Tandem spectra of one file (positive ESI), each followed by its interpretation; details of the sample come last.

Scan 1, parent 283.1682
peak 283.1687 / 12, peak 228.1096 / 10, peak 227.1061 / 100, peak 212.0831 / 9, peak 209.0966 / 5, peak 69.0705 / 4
Ion formula C19H23O2+; adduct and structure open. Observed at 10.7 min.
Peak assignments: 209.0966: C15H13O+ loss of C4H10O; 227.1061: C15H15O2+ loss of C4H8; 283.1687: precursor

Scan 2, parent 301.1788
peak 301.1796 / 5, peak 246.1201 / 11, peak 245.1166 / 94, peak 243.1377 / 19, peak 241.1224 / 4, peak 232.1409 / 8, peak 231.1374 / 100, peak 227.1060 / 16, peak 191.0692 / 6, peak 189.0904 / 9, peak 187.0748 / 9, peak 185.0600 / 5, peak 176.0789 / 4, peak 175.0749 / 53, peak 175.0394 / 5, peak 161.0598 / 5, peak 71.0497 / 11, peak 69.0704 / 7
Ion formula C19H25O3+; adduct and structure open. Observed at 10.7 min.
Peak assignments: 69.0704: C5H9+; 71.0497: C4H7O+; 161.0598: C10H9O2+; 175.0394: C10H7O3+; 175.0749: C11H11O2+; 185.0600: C12H9O2+; 187.0748: C12H11O2+; 189.0904: C12H13O2+; 227.1060: C15H15O2+ loss of C4H10O; 231.1374: C15H19O2+ loss of C4H6O; 241.1224: C16H17O2+ loss of C3H8O; 243.1377: C16H19O2+ loss of C3H6O; 245.1166: C15H17O3+ loss of C4H8; 301.1796: precursor

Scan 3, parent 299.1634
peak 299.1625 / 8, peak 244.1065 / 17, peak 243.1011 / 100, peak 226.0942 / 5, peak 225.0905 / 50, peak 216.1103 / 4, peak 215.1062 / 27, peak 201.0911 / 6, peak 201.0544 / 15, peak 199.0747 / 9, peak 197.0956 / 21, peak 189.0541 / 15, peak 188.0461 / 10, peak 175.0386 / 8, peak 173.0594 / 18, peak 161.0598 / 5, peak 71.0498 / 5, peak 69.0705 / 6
Ion formula C19H23O3+; adduct and structure open. Observed at 10.9 min.
Structure candidates for C19H22O3 [M+H]+, most likely first: Auroglaucin, CC=CC=CC=Cc1c(O)cc(CC=C(C)C)c(O)c1C=O (0.33); CCCC=C1OC1=Cc1ccc(CC=C(C)C)c(O)c1C=O (0.04); none of these (0.63)
Peak assignments: 69.0705: C5H9+; 71.0498: C4H7O+; 161.0598: C10H9O2+; 173.0594: C11H9O2+; 175.0386: C10H7O3+; 189.0541: C11H9O3+; 197.0956: C14H13O+; 199.0747: C13H11O2+; 201.0544: C12H9O3+ loss of C7H14; 201.0911: C13H13O2+ loss of C6H10O; 215.1062: C14H15O2+ loss of C5H8O; 225.0905: C15H13O2+ loss of C4H10O; 243.1011: C15H15O3+ loss of C4H8; 299.1625: precursor

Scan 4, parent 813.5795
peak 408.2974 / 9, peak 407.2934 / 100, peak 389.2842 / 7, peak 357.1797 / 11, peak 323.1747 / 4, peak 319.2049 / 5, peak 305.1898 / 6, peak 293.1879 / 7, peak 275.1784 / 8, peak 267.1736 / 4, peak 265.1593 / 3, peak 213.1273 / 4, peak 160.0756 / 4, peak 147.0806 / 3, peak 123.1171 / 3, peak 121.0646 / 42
No confident match or formula. Observed at 10.9 min.

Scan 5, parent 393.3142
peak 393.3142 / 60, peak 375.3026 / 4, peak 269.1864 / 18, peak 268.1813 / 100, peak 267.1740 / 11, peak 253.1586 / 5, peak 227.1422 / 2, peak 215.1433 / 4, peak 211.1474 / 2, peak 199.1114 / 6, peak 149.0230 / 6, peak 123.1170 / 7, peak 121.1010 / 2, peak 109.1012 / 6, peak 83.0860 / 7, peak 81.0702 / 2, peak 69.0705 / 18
Ion formula C28H41O+; adduct and structure open. Observed at 10.9 min.
Peak assignments: 69.0705: C5H9+; 83.0860: C6H11+; 109.1012: C8H13+; 123.1170: C9H15+; 199.1114: C14H15O+; 215.1433: C15H19O+; 253.1586: C18H21O+; 267.1740: C19H23O+; 268.1813: C19H24O+•; 393.3142: precursor

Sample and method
Listed for the study as a whole: Bacteria, Fungi
Instrument: Q Exactive Plus
This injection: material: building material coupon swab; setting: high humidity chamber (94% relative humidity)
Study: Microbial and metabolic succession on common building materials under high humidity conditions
Keywords: metabolomics, built environment
